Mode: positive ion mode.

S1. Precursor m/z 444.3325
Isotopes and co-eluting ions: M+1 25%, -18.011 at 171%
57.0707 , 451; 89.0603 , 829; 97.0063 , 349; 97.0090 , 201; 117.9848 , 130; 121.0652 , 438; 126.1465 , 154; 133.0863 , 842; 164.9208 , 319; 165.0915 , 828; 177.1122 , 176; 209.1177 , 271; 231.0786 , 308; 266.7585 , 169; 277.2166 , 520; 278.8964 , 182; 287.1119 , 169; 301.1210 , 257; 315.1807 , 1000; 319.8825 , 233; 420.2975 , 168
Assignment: Likely formula C24H42O6 ([M+NH4]+, ion C24H46NO6+). Observed at 2.1 min. CE 27.5.
Candidates for C24H42O6 [M+NH4]+, with the chance of each: CC(C)(C)CC(C)(C)c1ccc(OCCOCCOCCOCCOCCO)cc1 (0.44) | not listed (0.56)
Peak assignments: 57.0707: C4H9+ | 121.0652: C8H9O+ | 165.0915: C10H13O2+ | 209.1177: C12H17O3+ | 315.1807: C16H27O6+

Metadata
Species: Homo sapiens
Mass spectrometer: Thermo Q Exactive Orbitrap
Study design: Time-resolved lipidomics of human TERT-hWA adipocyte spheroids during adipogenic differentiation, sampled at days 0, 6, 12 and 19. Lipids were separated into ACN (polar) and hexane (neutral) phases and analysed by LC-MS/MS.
Strain: TERT-hWA
Treatment: adipogenic differentiation cocktail
Time: day 0
Extract: ACN phase
Method: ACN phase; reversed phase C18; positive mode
Material: Adipocyte spheroids
Project: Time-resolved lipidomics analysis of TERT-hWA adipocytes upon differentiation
